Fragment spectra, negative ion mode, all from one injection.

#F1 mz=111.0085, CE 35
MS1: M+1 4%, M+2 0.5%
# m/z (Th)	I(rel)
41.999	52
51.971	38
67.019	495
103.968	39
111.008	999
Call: Ion formula C5H3O3-; adduct and structure open. May be an in-source fragment. RT 70 s.
Assigned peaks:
- m/z 111.008 C5H3O3- (precursor)
- m/z 67.019 C4H3O- (loss of CO2)

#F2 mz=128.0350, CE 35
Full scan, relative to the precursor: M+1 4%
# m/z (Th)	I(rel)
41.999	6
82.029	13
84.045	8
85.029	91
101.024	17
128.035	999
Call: Ion formula C5H6NO3-; adduct and structure open. May be an in-source fragment. RT 70 s.
Assigned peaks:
- m/z 128.035 C5H6NO3- (precursor)
- m/z 101.024 C4H5O3- (loss of HCN)
- m/z 85.029 C4H5O2- (loss of HNCO)
- m/z 84.045 C4H6NO- (loss of CO2)
- m/z 82.029 C4H4NO- (loss of CH2O2)
- m/z 41.999 CNO- (loss of C4H6O2)

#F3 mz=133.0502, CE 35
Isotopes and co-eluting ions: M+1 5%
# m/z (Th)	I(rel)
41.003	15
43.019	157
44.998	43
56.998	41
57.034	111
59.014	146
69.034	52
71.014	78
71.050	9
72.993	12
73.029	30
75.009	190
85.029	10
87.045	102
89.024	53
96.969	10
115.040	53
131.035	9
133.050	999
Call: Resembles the [M-H]- spectrum of Mevalonate (CC(O)(CCO)CC(=O)O, m/z 147.0663); the precursor differs by -CH2. 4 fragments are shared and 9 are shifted. That gives C5H10O4 ([M-H]-). Reads as one CH2 fewer (demethylated form or lower homolog). Treat the relationship as a lead only. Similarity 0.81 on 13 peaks. RT 70 s.
Assigned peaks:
- m/z 133.050 C5H9O4- (precursor)
- m/z 115.040 C5H7O3- (loss of H2O)
- m/z 87.045 C4H7O2- (loss of CH2O2)
- m/z 85.029 C4H5O2- (loss of CH4O2)
- m/z 75.009 C2H3O3- (loss of C3H6O)
- m/z 73.029 C3H5O2- (loss of C2H4O2)
- m/z 72.993 C2HO3- (loss of C3H8O)
- m/z 71.050 C4H7O- (loss of CH2O3)
- m/z 71.014 C3H3O2- (loss of C2H6O2)
- m/z 69.034 C4H5O- (loss of CH2O2 + H2O)
- m/z 59.014 C2H3O2- (loss of C3H6O2)
- m/z 57.034 C3H5O- (loss of C2H4O3)
- m/z 56.998 C2HO2- (loss of C3H8O2)
- m/z 44.998 CHO2- (loss of C4H8O2)
- m/z 43.019 C2H3O- (loss of C3H6O3)

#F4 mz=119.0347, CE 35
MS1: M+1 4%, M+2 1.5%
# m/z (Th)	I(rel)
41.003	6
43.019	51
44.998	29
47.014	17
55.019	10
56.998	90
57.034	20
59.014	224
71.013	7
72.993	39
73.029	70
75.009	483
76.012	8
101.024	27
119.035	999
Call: Ion formula C4H7O4-; adduct and structure open. Class: Organooxygen compounds. RT 70 s.
Assigned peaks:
- m/z 119.035 C4H7O4- (precursor)
- m/z 101.024 C4H5O3- (loss of H2O)
- m/z 75.009 C2H3O3- (loss of C2H4O)
- m/z 73.029 C3H5O2- (loss of CH2O2)
- m/z 72.993 C2HO3- (loss of C2H6O)
- m/z 59.014 C2H3O2- (loss of C2H4O2)
- m/z 57.034 C3H5O- (loss of CH2O3)
- m/z 56.998 C2HO2- (loss of C2H6O2)
- m/z 44.998 CHO2- (loss of C3H6O2)
- m/z 43.019 C2H3O- (loss of C2H4O3)

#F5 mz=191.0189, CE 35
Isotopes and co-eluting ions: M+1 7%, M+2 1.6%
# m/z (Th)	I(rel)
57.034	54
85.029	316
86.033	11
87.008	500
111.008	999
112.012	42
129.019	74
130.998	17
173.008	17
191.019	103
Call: [M-H]-, C6H8O7, O=C(O)CC(O)(CC(=O)O)C(=O)O, Citric acid [level 2]. Class: Organic acids and derivatives / Carboxylic acids and derivatives. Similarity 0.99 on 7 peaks. RT 71 s.
Assigned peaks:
- m/z 191.019 C6H7O7- (precursor)
- m/z 173.008 C6H5O6- (loss of H2O)
- m/z 130.998 C4H3O5- (piece *C(O)(CC(=O)O)C(=O)O)
- m/z 129.019 C5H5O4- (loss of CH2O3)
- m/z 111.008 C5H3O3- (loss of CH4O4)
- m/z 87.008 C3H3O3-
- m/z 85.029 C4H5O2-
- m/z 57.034 C3H5O-

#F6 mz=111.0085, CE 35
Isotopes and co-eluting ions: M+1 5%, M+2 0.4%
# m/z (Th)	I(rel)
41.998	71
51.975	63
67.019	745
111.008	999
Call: Ion formula C5H3O3-; adduct and structure open. May be an in-source fragment. RT 71 s.
Assigned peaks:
- m/z 111.008 C5H3O3- (precursor)
- m/z 67.019 C4H3O- (loss of CO2)

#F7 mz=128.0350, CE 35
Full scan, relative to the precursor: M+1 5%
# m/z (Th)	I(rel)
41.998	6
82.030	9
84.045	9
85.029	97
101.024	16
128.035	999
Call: Ion formula C5H6NO3-; adduct and structure open. May be an in-source fragment. RT 71 s.
Assigned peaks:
- m/z 128.035 C5H6NO3- (precursor)
- m/z 101.024 C4H5O3- (loss of HCN)
- m/z 85.029 C4H5O2- (loss of HNCO)
- m/z 84.045 C4H6NO- (loss of CO2)
- m/z 82.030 C4H4NO- (loss of CH2O2)
- m/z 41.998 CNO- (loss of C4H6O2)

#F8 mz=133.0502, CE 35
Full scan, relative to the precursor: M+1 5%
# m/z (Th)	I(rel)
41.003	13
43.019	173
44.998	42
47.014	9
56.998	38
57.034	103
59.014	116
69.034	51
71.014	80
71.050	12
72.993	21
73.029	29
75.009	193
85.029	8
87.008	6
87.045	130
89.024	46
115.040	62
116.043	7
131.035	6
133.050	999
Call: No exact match. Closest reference: Mevalonate, CC(O)(CCO)CC(=O)O ([M-H]- 147.0663), shifted by -14.0157 (-CH2). (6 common, 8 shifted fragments) So [M-H]- of C5H10O4. Probably one CH2 fewer (demethylated form or lower homolog); the site is not known. The link is tentative. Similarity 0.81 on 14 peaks. RT 71 s.
Assigned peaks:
- m/z 133.050 C5H9O4- (precursor)
- m/z 115.040 C5H7O3- (loss of H2O)
- m/z 87.045 C4H7O2- (loss of CH2O2)
- m/z 87.008 C3H3O3- (loss of C2H6O)
- m/z 85.029 C4H5O2- (loss of CH4O2)
- m/z 75.009 C2H3O3- (loss of C3H6O)
- m/z 73.029 C3H5O2- (loss of C2H4O2)
- m/z 72.993 C2HO3- (loss of C3H8O)
- m/z 71.050 C4H7O- (loss of CH2O3)
- m/z 71.014 C3H3O2- (loss of C2H6O2)
- m/z 69.034 C4H5O- (loss of CH2O2 + H2O)
- m/z 59.014 C2H3O2- (loss of C3H6O2)
- m/z 57.034 C3H5O- (loss of C2H4O3)
- m/z 56.998 C2HO2- (loss of C3H8O2)
- m/z 44.998 CHO2- (loss of C4H8O2)
- m/z 43.019 C2H3O- (loss of C3H6O3)

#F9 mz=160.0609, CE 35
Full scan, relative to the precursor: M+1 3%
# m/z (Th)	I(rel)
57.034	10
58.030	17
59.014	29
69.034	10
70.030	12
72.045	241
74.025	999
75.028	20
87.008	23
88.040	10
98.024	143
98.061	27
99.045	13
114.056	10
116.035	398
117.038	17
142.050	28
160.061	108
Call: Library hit: CC(=O)NC(C(=O)O)C(C)O; C6H11NO4; [M-H]-. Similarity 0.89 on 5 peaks. RT 71 s.
Assigned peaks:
- m/z 160.061 C6H10NO4- (precursor)
- m/z 116.035 C4H6NO3- (loss of C2H4O)
- m/z 98.024 C4H4NO2- (loss of C2H6O2)
- m/z 74.025 C2H4NO2- glycinate
- m/z 72.045 C3H6NO- (loss of C3H4O3)
- m/z 70.030 C3H4NO- (loss of C3H6O3)

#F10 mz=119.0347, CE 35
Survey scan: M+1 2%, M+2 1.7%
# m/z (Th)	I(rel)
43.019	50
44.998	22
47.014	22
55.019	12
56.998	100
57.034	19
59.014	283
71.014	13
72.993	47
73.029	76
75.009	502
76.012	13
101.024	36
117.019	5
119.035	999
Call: Ion formula C4H7O4-; adduct and structure open. Class: Organooxygen compounds. RT 71 s.
Assigned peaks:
- m/z 119.035 C4H7O4- (precursor)
- m/z 101.024 C4H5O3- (loss of H2O)
- m/z 75.009 C2H3O3- (loss of C2H4O)
- m/z 73.029 C3H5O2- (loss of CH2O2)
- m/z 72.993 C2HO3- (loss of C2H6O)
- m/z 59.014 C2H3O2- (loss of C2H4O2)
- m/z 56.998 C2HO2- (loss of C2H6O2)
- m/z 47.014 CH3O2- (loss of C3H4O2)
- m/z 44.998 CHO2- (loss of C3H6O2)
- m/z 43.019 C2H3O- (loss of C2H4O3)

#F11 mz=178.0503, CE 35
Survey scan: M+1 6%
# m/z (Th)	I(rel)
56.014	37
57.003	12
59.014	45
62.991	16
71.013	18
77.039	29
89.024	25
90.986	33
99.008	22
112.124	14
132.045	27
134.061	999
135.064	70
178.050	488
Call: Ion formula C9H8NO3-; adduct and structure open. RT 71 s.
Assigned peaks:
- m/z 178.050 C9H8NO3- (precursor)
- m/z 134.061 C8H8NO- (loss of CO2)
- m/z 59.014 C2H3O2-

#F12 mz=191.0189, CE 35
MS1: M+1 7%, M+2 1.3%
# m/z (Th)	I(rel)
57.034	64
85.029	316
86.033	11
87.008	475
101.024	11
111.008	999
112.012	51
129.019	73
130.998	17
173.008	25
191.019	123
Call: C6H8O7, seen as [M-H]-. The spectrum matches Citric acid, O=C(O)CC(O)(CC(=O)O)C(=O)O (MSI level 2). (Organic acids and derivatives > Carboxylic acids and derivatives). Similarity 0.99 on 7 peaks. RT 72 s.
Assigned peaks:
- m/z 191.019 C6H7O7- (precursor)
- m/z 173.008 C6H5O6- (loss of H2O)
- m/z 130.998 C4H3O5- (piece *C(O)(CC(=O)O)C(=O)O)
- m/z 129.019 C5H5O4- (loss of CH2O3)
- m/z 111.008 C5H3O3- (loss of CH4O4)
- m/z 87.008 C3H3O3-
- m/z 85.029 C4H5O2-
- m/z 57.034 C3H5O-

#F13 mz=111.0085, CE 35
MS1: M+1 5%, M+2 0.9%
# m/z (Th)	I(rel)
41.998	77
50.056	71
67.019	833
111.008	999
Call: Ion formula C5H3O3-; adduct and structure open. May be an in-source fragment. RT 72 s.
Assigned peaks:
- m/z 111.008 C5H3O3- (precursor)
- m/z 67.019 C4H3O- (loss of CO2)

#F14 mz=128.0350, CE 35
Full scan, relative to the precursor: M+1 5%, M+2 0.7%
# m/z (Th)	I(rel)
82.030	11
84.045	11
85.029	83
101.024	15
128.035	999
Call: Ion formula C5H6NO3-; adduct and structure open. May be an in-source fragment. RT 72 s.
Assigned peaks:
- m/z 128.035 C5H6NO3- (precursor)
- m/z 101.024 C4H5O3- (loss of HCN)
- m/z 85.029 C4H5O2- (loss of HNCO)
- m/z 84.045 C4H6NO- (loss of CO2)
- m/z 82.030 C4H4NO- (loss of CH2O2)

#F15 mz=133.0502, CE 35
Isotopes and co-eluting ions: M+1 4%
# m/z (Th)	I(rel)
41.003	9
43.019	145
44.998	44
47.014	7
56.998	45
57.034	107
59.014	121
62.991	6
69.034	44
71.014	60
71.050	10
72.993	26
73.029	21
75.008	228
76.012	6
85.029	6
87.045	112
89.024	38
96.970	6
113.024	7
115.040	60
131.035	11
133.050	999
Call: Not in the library, but it fragments like Mevalonate (CC(O)(CCO)CC(=O)O) offset by -14.0157 = -CH2. (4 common, 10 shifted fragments) Ion C5H9O4-, neutral C5H10O4. Likely change: one CH2 fewer (demethylated form or lower homolog). The scaffold is a hypothesis. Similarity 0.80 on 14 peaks. RT 72 s.
Assigned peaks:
- m/z 133.050 C5H9O4- (precursor)
- m/z 115.040 C5H7O3- (loss of H2O)
- m/z 87.045 C4H7O2- (loss of CH2O2)
- m/z 85.029 C4H5O2- (loss of CH4O2)
- m/z 75.008 C2H3O3- (loss of C3H6O)
- m/z 73.029 C3H5O2- (loss of C2H4O2)
- m/z 72.993 C2HO3- (loss of C3H8O)
- m/z 71.050 C4H7O- (loss of CH2O3)
- m/z 71.014 C3H3O2- (loss of C2H6O2)
- m/z 69.034 C4H5O- (loss of CH2O2 + H2O)
- m/z 59.014 C2H3O2- (loss of C3H6O2)
- m/z 57.034 C3H5O- (loss of C2H4O3)
- m/z 56.998 C2HO2- (loss of C3H8O2)
- m/z 44.998 CHO2- (loss of C4H8O2)
- m/z 43.019 C2H3O- (loss of C3H6O3)

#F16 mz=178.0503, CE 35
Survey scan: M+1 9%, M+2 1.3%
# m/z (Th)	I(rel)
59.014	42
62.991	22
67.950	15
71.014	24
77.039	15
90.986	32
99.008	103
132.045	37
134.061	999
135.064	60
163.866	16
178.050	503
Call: Ion formula C9H8NO3-; adduct and structure open. RT 72 s.
Assigned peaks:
- m/z 178.050 C9H8NO3- (precursor)
- m/z 134.061 C8H8NO- (loss of CO2)
- m/z 99.008 C4H3O3- (loss of C5H5N)
- m/z 59.014 C2H3O2-

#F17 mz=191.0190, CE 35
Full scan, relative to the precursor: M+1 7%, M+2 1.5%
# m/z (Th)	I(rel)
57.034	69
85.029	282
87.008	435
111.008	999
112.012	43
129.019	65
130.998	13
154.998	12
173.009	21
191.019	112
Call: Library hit: Citric acid; C6H8O7; [M-H]-; O=C(O)CC(O)(CC(=O)O)C(=O)O. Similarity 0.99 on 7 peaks. RT 73 s.
Assigned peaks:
- m/z 191.019 C6H7O7- (precursor)
- m/z 173.009 C6H5O6- (loss of H2O)
- m/z 130.998 C4H3O5- (piece *C(O)(CC(=O)O)C(=O)O)
- m/z 129.019 C5H5O4- (loss of CH2O3)
- m/z 111.008 C5H3O3- (loss of CH4O4)
- m/z 87.008 C3H3O3-
- m/z 85.029 C4H5O2-
- m/z 57.034 C3H5O-

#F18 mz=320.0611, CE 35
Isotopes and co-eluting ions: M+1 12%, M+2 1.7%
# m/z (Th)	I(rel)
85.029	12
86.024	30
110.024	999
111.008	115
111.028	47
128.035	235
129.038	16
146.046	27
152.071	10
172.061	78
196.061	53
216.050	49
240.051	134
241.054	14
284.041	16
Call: Ion C11H14NO10-, likely [M-H]- of C11H15NO10; structure open. Class: Carboxylic acids and derivatives. RT 73 s.
Possible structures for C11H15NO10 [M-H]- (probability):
- O=C(O)CCC(NC(=O)CC(O)(CC(=O)O)C(=O)O)C(=O)O, p=0.47
- O=C(O)CCC(NC(=O)C(O)(CC(=O)O)CC(=O)O)C(=O)O, p=0.30
- something else, p=0.23
Assigned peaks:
- m/z 240.051 C10H10NO6- (loss of CH4O4)
- m/z 216.050 C8H10NO6-
- m/z 196.061 C9H10NO4-
- m/z 172.061 C7H10NO4-
- m/z 128.035 C5H6NO3-
- m/z 111.008 C5H3O3-
- m/z 110.024 C5H4NO2-

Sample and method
Acquired on: Thermo Orbitrap Exploris 480
This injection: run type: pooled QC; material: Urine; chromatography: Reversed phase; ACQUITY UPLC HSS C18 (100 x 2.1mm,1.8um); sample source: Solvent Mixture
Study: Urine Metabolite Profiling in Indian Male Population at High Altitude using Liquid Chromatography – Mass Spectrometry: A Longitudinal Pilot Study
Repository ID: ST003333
